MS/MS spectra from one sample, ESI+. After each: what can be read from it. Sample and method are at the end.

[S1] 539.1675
122.029 3
135.046 3
139.065 3
176.987 3
185.035 4
195.059 4
207.066 3
224.056 4
228.982 3
229.081 5
231.045 5
251.085 3
257.026 5
259.096 7
261.114 5
264.016 3
265.028 3
281.079 100 C15H14NaO4+
282.083 37
283.085 4
289.037 5
297.095 3
299.092 14 C17H15O5+
306.060 8
311.131 3
327.162 3
328.162 3
334.052 3
349.652 3
370.144 3
377.214 3
379.060 7
386.052 3
409.078 5
409.115 4
479.097 4
What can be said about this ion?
The ion is C30H28NaO8+. (p = 0.97). Retention 0.7 min.

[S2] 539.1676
121.030 5
130.174 4
147.044 12 C9H7O2+
176.105 3
185.038 3
187.040 3
201.063 3
202.012 3
206.049 3
207.065 5 C11H11O4+
227.978 3
229.083 3
230.089 5
233.021 5
247.030 4
264.208 4
281.079 100 C15H14NaO4+
281.164 4
282.082 18
293.003 3
299.088 20 C15H16NaO5+
300.087 5
306.059 4
309.204 4
332.052 4
334.054 18
345.233 4
351.954 3
358.063 4
380.105 3
409.075 6
409.115 3
457.135 4
489.669 4
497.080 3
499.512 3
What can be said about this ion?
The ion is C30H28NaO8+. (p = 0.98). Retention 0.7 min.

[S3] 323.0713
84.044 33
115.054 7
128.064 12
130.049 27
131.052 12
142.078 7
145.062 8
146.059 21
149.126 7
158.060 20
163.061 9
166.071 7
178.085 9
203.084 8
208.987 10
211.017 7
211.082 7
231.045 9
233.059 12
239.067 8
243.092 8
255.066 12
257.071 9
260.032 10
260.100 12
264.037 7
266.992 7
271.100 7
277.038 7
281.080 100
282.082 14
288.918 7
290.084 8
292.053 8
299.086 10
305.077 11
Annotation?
Unknown. Retention 0.8 min.

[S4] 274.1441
83.048 2
115.055 2
121.074 1
135.123 1
142.070 1
144.081 16 C10H10N+
145.085 3
157.134 2
159.067 1
171.969 2
172.077 23 C11H10NO+
173.073 2
175.045 1
176.075 2
181.089 2
184.076 2 C12H10NO+ (loss of C4H10O2)
185.132 1
190.086 2
193.121 1
196.117 2
200.072 3
202.087 50 C12H12NO2+ (loss of C4H8O)
203.090 6
211.061 2
214.087 2 C13H12NO2+ (loss of C3H8O)
216.103 2 C13H14NO2+ (loss of C3H6O)
224.108 10 C15H14NO+ (loss of CH6O2)
226.087 7 C14H12NO2+ (loss of C2H8O)
227.093 2
229.083 9
241.113 4
255.940 2
256.133 26 C16H18NO2+ (loss of H2O)
257.138 4
259.094 5
274.144 100 C16H20NO3+ precursor
What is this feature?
C16H20NO3+; most likely C16H19NO3 as [M+H]+. No structure assigned. (p = 0.90). Retention 0.9 min.
Ranked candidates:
COc1c(CC2OC2(C)C)c(=O)n(C)c2ccccc12 as [M+H]+: 0.14
Edulinine, COc1c(CC(O)C(C)(C)O)c(=O)n(C)c2ccccc12 as [M+H-H2O]+: 0.11
Orijanone, COc1c(CC(=O)C(C)C)c(=O)n(C)c2ccccc12 as [M+H]+: 0.11
COc1c2c(nc3c(C)cccc13)OC(C(C)(C)O)C2 as [M+H]+ (in silico): 0.06
none of these: 0.58

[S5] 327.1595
105.036 2
155.084 5
156.091 2
161.063 2
165.070 2 C13H9+
168.055 2
169.066 2
175.037 2
183.077 5
203.037 2
211.075 5 C14H11O2+
213.052 3
217.049 6 C12H9O4+
227.067 4
227.097 2
228.078 3
229.050 6 C13H9O4+ (loss of C7H14)
231.069 2
239.071 27 C15H11O3+ (loss of C5H12O)
240.071 4
241.046 5
253.086 13 C16H13O3+ (loss of C4H10O)
255.069 6
256.076 2
259.096 8 C15H15O4+ (loss of C5H8)
267.101 2 C17H15O3+ (loss of C3H8O)
269.121 3
271.097 35 C16H15O4+ (loss of C4H8)
272.104 4 C16H16O4+•
280.108 2
283.098 3 C17H15O4+ (loss of C3H8)
285.112 31 C17H17O4+ (loss of C3H6)
286.116 5
297.115 22
325.152 2
327.161 100 C20H23O4+ precursor
Annotation?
The ion is C20H23O4+. (p = 1.00). Retention 1.0 min.

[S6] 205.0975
83.012 1
85.028 2
97.067 2
102.017 1
105.076 1
107.083 1
115.054 1 C9H7+ (loss of C2H6N2O2)
116.059 2
117.069 2 C9H9+ (loss of C2H4N2O2)
118.065 16 C8H8N+ (loss of C3H5NO2)
120.088 2
130.064 1 C9H8N+ (loss of C2H5NO2)
132.081 6 C9H10N+ (loss of C2H3NO2)
132.101 2
134.025 1
142.064 1
143.073 8
144.081 17 C10H10N+ (loss of CH3NO2)
145.085 4
145.912 1
146.059 24
147.067 3
148.127 2
151.074 1
158.080 1
159.090 4
160.077 3
170.060 5 C11H8NO+ (loss of H2O + NH3)
172.036 2
182.022 1
184.086 1
188.028 1
188.071 100 C11H10NO2+ (loss of NH3)
189.076 4
190.072 1
203.140 1
Which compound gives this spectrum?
C11H12N2O2, seen as [M+H]+. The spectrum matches Tryptophan, NC(Cc1c[nH]c2ccccc12)C(=O)O (MSI level 2). The spectrum does not separate it from O=C(O)CNCc1c[nH]c2ccccc12. Retention 1.0 min.

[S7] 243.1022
85.028 8 C4H5O2+
114.967 5
117.069 5 C9H9+
121.064 6
128.061 5
131.051 28
145.066 5
147.040 4
147.082 4 C10H11O+ (loss of C5H4O2)
150.091 6
153.066 7
158.903 6
159.046 21
173.059 15 C11H9O2+ (loss of C4H6O)
175.039 10 C10H7O3+ (loss of C5H8)
177.051 7
185.038 8
186.062 7
187.041 10
189.018 4
189.054 90 C11H9O3+ (loss of C4H6)
197.087 5
201.055 10 C12H9O3+ (loss of C3H6)
201.126 4
203.103 5
211.082 5
213.055 12 C13H9O3+ (loss of C2H6)
213.095 5
215.063 7
224.091 5
227.073 5
227.214 4
229.045 6
229.094 5
236.048 6
243.102 100 C15H15O3+ precursor
What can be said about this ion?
The ion is C15H15O3+. (p = 0.99). Retention 1.0 min.

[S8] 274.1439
86.097 1
115.052 2
120.079 1
131.052 1
144.082 11 C10H10N+
145.064 2
145.082 1
146.097 1
157.134 1
172.075 20 C11H10NO+
173.078 3
174.094 1
185.127 1
186.053 2
188.070 4 C11H10NO2+ (loss of C5H10O)
190.085 1
192.932 1
198.090 1
200.051 1
202.087 56 C12H12NO2+ (loss of C4H8O)
203.087 7
204.101 1
209.086 1
211.063 2
214.087 2
216.095 1
224.107 8 C15H14NO+ (loss of CH6O2)
225.109 2
226.088 12
227.092 1
229.084 3
241.107 2
256.078 1
256.134 31 C16H18NO2+ (loss of H2O)
257.135 6
274.144 100 C16H20NO3+ precursor
Annotation?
C16H20NO3+; most likely C16H19NO3 as [M+H]+. No structure assigned. Class: Quinolines and derivatives. (p = 0.92). Retention 1.1 min.
Ranked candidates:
COc1c(CC2OC2(C)C)c(=O)n(C)c2ccccc12 as [M+H]+: 0.14
Edulinine, COc1c(CC(O)C(C)(C)O)c(=O)n(C)c2ccccc12 as [M+H-H2O]+: 0.11
Orijanone, COc1c(CC(=O)C(C)C)c(=O)n(C)c2ccccc12 as [M+H]+: 0.11
COc1c2c(nc3c(C)cccc13)OC(C(C)(C)O)C2 as [M+H]+ (in silico): 0.06
none of these: 0.58

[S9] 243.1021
81.070 5 C6H9+
110.997 5
116.058 5
117.072 6
128.063 8
131.049 59 C9H7O+
135.037 5
142.033 5
146.054 5
147.042 8
154.811 5
155.058 5
155.083 9
157.065 5 C11H9O+ (loss of C4H6O2)
158.997 5
161.060 6 C10H9O2+ (loss of C5H6O)
174.066 5
175.036 18
182.043 7
185.047 5
186.028 7
187.038 16
187.074 5
189.055 82 C11H9O3+ (loss of C4H6)
199.078 9
210.075 12
213.055 10 C13H9O3+ (loss of C2H6)
213.090 9
222.005 6
225.083 5
227.072 7
228.078 6
229.049 7
229.087 8 C14H13O3+ (loss of CH2)
237.032 5
243.102 100 C15H15O3+ precursor
Identity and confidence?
The ion is C15H15O3+. (p = 1.00). Retention 1.1 min.

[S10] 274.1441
115.056 2
144.081 9 C10H10N+
145.061 1
145.081 1
157.128 1
160.078 1
172.075 10 C11H10NO+
173.084 1
174.091 1
176.072 1
182.096 1
185.126 1
186.056 1
188.069 1
200.068 1
202.087 36 C12H12NO2+ (loss of C4H8O)
203.088 3
209.086 1
210.011 1
211.061 1
212.068 1
213.076 1
216.101 1
217.104 1
224.108 2 C15H14NO+ (loss of CH6O2)
225.112 1
226.085 9
227.090 1
228.102 1
229.082 1
241.110 1
256.090 1
256.134 22 C16H18NO2+ (loss of H2O)
257.138 5
259.095 1
274.144 100 C16H20NO3+ precursor
What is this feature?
C16H20NO3+; most likely C16H19NO3 as [M+H]+. No structure assigned. (p = 0.93). Retention 1.1 min.
Ranked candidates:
COc1c(CC2OC2(C)C)c(=O)n(C)c2ccccc12 as [M+H]+: 0.14
Edulinine, COc1c(CC(O)C(C)(C)O)c(=O)n(C)c2ccccc12 as [M+H-H2O]+: 0.11
Orijanone, COc1c(CC(=O)C(C)C)c(=O)n(C)c2ccccc12 as [M+H]+: 0.11
COc1c2c(nc3c(C)cccc13)OC(C(C)(C)O)C2 as [M+H]+ (in silico): 0.06
none of these: 0.58

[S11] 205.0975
117.067 2
118.065 19 C8H8N+ (loss of C3H5NO2)
132.080 7 C9H10N+ (loss of C2H3NO2)
140.068 3
142.068 2
143.072 7
144.081 16 C10H10N+ (loss of CH3NO2)
145.085 13
146.061 45 C9H8NO+ (loss of C2H5NO)
147.063 6
149.060 1
155.060 1
158.079 1
159.091 9
160.076 1 C10H10NO+ (loss of CH3NO)
166.096 2
170.060 6 C11H8NO+ (loss of H2O + NH3)
171.068 1
188.071 100 C11H10NO2+ (loss of NH3)
189.073 7
191.033 1
205.099 10 C11H13N2O2+ precursor
What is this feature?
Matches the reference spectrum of Tryptophan. Formula C11H12N2O2, ion [M+H]+, structure C(=O)(O)C(N)Cc1c[nH]c2ccccc12. Ambiguous: O=C(O)CNCc1c[nH]c2ccccc12 fits too. Retention 1.1 min.

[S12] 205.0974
115.053 2
117.058 3
118.065 9 C8H8N+ (loss of C3H5NO2)
119.070 1
128.049 1
128.058 1
130.065 1 C9H8N+ (loss of C2H5NO2)
132.082 4 C9H10N+ (loss of C2H3NO2)
142.064 3
143.073 5
144.081 13 C10H10N+ (loss of CH3NO2)
145.084 5
146.060 33 C9H8NO+ (loss of C2H5NO)
147.063 5
158.081 1
159.093 7 C10H11N2+ (loss of CH2O2)
170.060 3 C11H8NO+ (loss of H2O + NH3)
183.036 2
188.071 100 C11H10NO2+ (loss of NH3)
189.048 1
189.074 9
205.098 10 C11H13N2O2+ precursor
Which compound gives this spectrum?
Level 2: Tryptophan | C11H12N2O2 | [M+H]+ | NC(Cc1c[nH]c2ccccc12)C(=O)O The isomer O=C(O)CNCc1c[nH]c2ccccc12 fits about as well. Retention 1.1 min.

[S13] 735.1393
119.053 2
120.079 2
129.109 5
132.954 2
147.045 19
148.051 3
150.067 2
163.076 3
168.054 2
169.025 13
201.005 2
201.124 3
205.096 3
211.948 2
220.118 5
221.007 2
223.061 2
233.027 26 C6H10NaO8+
235.086 2
238.929 2
250.118 2
251.068 3
252.070 5
259.095 2
277.993 2
281.079 4 C15H14NaO4+
347.077 2
376.110 2
377.089 3
377.142 3
379.065 100 C15H16NaO10+
380.069 22
381.070 6
384.121 2
389.105 2
425.154 3
Best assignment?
The ion is C30H32NaO20+. (p = 0.98). Retention 1.2 min.

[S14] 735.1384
119.050 2
147.044 22 C9H7O2+
148.048 4
169.027 9 C9H6NaO2+
177.057 2
199.056 1
233.028 27 C6H10NaO8+
234.031 2
234.076 2
235.032 1
281.087 1
347.127 1
379.065 100 C15H16NaO10+
379.138 1
380.066 19
381.075 3
383.092 4
409.069 1
Annotation?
The ion is C30H32NaO20+. (p = 0.98). Retention 1.3 min.

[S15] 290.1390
83.048 2
115.057 2
127.037 2
130.087 2
134.062 2
144.081 11 C10H10N+
156.984 1
172.075 19 C11H10NO+
173.081 2
184.078 2
185.051 2
188.071 4 C11H10NO2+
190.087 2
200.071 20 C12H10NO2+ (loss of C4H10O2)
201.072 2
202.088 39 C12H12NO2+ (loss of C4H8O2)
203.089 5
210.090 2
214.085 2
216.104 7
217.099 2
228.069 2
229.087 12 C14H13O3+ (loss of C2H7NO)
230.117 62 C14H16NO2+ (loss of C2H4O2)
231.122 7
239.093 1
244.134 7 C15H18NO2+ (loss of CH2O2)
251.070 3
254.123 2
260.131 3
267.001 4
268.002 1
272.127 19 C16H18NO3+ (loss of H2O)
273.132 6
285.012 3
290.140 100 C16H20NO4+ precursor
Which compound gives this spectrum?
C16H20NO4+; most likely C16H19NO4 as [M+H]+. No structure assigned. Class: Quinolines and derivatives. (p = 0.97). Retention 1.3 min.

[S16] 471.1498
85.028 4 C4H5O2+
111.044 1
119.049 2
127.038 1
129.054 4 C6H9O3+
130.050 1
147.044 4
147.068 2
162.060 1
163.039 100 C9H7O3+
164.042 10
165.047 2
176.071 1
229.085 4
231.065 2
255.087 1
273.078 2
325.092 41 C15H17O8+
326.096 4
327.118 2
345.133 4
Best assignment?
C21H27O12+; most likely C21H26O12 as [M+H]+. No structure assigned. (p = 0.97). Retention 1.3 min.
Ranked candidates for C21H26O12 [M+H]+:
CC1OC(OCC2OC(Oc3ccc4ccc(=O)oc4c3)C(O)C(O)C2O)C(O)C(O)C1O: 0.43
CC1OC(OC2C(Oc3ccc4ccc(=O)oc4c3)OC(CO)C(O)C2O)C(O)C(O)C1O: 0.06
none of these: 0.51

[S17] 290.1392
98.976 2
117.060 2
129.101 1
130.065 3 C9H8N+
144.081 11 C10H10N+
147.043 1
158.996 2
159.069 1
172.076 20 C11H10NO+
175.037 2
187.071 2
188.070 2
189.078 1
190.088 2
200.070 14 C12H10NO2+ (loss of C4H10O2)
201.076 3
202.086 38 C12H12NO2+ (loss of C4H8O2)
203.090 5
216.104 5
222.094 2
228.067 2
229.087 16 C14H13O3+ (loss of C2H7NO)
230.119 61 C14H16NO2+ (loss of C2H4O2)
230.980 2
231.124 8
232.093 3
239.094 2
244.135 6
251.071 2
254.116 1
260.126 4
267.004 3
272.127 22 C16H18NO3+ (loss of H2O)
273.132 5
285.011 4
290.140 100 C16H20NO4+ precursor
Best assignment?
C16H20NO4+; most likely C16H19NO4 as [M+H]+. No structure assigned. (p = 0.97). Retention 1.4 min.

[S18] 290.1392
98.976 1
114.973 1
134.061 2
144.081 11 C10H10N+
145.084 1
157.086 1
171.106 2
172.076 23 C11H10NO+
173.079 2
174.095 1
188.071 3 C11H10NO2+
190.087 2
198.094 2
200.069 9
202.087 41 C12H12NO2+ (loss of C4H8O2)
203.088 3
214.084 3
216.101 7
217.106 2
222.089 2
229.089 8
230.117 56 C14H16NO2+ (loss of C2H4O2)
231.122 7
232.098 2
239.091 1
244.134 5 C15H18NO2+ (loss of CH2O2)
248.988 2
251.066 3
254.118 3 C16H16NO2+ (loss of 2 H2O)
260.128 4 C15H18NO3+ (loss of CH2O)
267.001 2
272.128 19 C16H18NO3+ (loss of H2O)
273.070 1
273.131 3
285.016 1
290.139 100 C16H20NO4+ precursor
What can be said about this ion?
C16H20NO4+; most likely C16H19NO4 as [M+H]+. No structure assigned. Class: Quinolines and derivatives. (p = 0.98). Retention 1.4 min.

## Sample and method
Source: Citrus sinensis
Instrument: maXis 4G
Preparation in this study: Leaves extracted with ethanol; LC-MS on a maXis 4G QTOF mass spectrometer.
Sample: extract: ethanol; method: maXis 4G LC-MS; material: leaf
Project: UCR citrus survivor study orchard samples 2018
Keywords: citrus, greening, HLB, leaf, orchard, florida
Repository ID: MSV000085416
